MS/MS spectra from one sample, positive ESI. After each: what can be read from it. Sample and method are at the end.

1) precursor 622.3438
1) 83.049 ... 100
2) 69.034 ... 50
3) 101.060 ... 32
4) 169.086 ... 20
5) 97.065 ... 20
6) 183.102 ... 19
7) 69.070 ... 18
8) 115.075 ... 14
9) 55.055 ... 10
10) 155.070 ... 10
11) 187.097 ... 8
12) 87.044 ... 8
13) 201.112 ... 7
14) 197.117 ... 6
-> C29H52NO13+; most likely C29H48O13 as [M+NH4]+. No structure assigned. Observed at 4.0 min.
Annotated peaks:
55.055 C4H7+
69.034 C4H5O+
69.070 C5H9+
83.049 C5H7O+
87.044 C4H7O2+
97.065 C6H9O+
101.060 C5H9O2+
115.075 C6H11O2+
155.070 C8H11O3+
169.086 C9H13O3+
183.102 C10H15O3+
187.097 C9H15O4+
197.117 C11H17O3+
201.112 C10H17O4+

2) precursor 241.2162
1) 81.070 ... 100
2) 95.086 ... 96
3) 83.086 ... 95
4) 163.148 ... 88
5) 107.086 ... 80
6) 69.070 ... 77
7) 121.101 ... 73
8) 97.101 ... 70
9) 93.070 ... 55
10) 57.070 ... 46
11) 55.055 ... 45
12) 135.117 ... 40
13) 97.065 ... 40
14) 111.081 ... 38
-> Level 3: related to the [M+H-H2O]+ ion of 16-hydroxypalmitic acid, O=C(O)CCCCCCCCCCCCCCCO, with -CH2 (-14.0157 Da). That gives C15H29O2+. Observed at 4.0 min.
Annotated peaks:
55.055 C4H7+
57.070 C4H9+
69.070 C5H9+
81.070 C6H9+
83.086 C6H11+
93.070 C7H9+
95.086 C7H11+
97.065 C6H9O+
97.101 C7H13+
107.086 C8H11+
111.081 C7H11O+
121.101 C9H13+
163.148 C12H19+

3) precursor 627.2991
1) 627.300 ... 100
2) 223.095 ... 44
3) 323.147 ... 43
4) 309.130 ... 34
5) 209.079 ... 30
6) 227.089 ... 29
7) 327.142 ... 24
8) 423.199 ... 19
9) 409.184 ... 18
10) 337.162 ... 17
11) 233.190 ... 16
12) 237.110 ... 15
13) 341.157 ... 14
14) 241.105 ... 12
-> C29H48NaO13+; most likely C29H48O13 as [M+Na]+. No structure assigned. Observed at 4.0 min.
Annotated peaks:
209.079 C9H14NaO4+
223.095 C10H16NaO4+
227.089 C9H16NaO5+
233.190 C16H25O+
237.110 C11H18NaO4+
241.105 C10H18NaO5+
309.130 C14H22NaO6+
323.147 C15H24NaO6+
327.142 C14H24NaO7+
337.162 C16H26NaO6+
341.157 C15H26NaO7+
409.184 C19H30NaO8+
423.199 C20H32NaO8+
627.300 precursor

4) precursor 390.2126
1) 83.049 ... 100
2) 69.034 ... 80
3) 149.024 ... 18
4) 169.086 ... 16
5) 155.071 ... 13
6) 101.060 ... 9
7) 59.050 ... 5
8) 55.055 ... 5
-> Ion formula probably C18H32NO8+. Observed at 4.0 min.
Annotated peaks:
55.055 C4H7+
59.050 C3H7O+
69.034 C4H5O+
83.049 C5H7O+
101.060 C5H9O2+
149.024 C8H5O3+
155.071 C8H11O3+
169.086 C9H13O3+

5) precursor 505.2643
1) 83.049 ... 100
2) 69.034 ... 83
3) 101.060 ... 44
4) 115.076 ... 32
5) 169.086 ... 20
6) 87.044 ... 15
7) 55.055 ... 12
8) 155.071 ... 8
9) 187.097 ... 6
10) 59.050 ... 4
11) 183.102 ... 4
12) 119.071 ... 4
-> The ion is C24H41O11+. Observed at 4.0 min.
Annotated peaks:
55.055 C4H7+
59.050 C3H7O+
69.034 C4H5O+
83.049 C5H7O+
87.044 C4H7O2+
101.060 C5H9O2+
115.076 C6H11O2+
119.071 C5H11O3+
155.071 C8H11O3+
169.086 C9H13O3+
183.102 C10H15O3+
187.097 C9H15O4+

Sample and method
Source given for the study: environmental samples
Acquired on: Q Exactive
Preparation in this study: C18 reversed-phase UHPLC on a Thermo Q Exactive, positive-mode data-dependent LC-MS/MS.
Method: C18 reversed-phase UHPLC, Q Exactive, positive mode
Data set: EMP 500 Metabolomics
Repository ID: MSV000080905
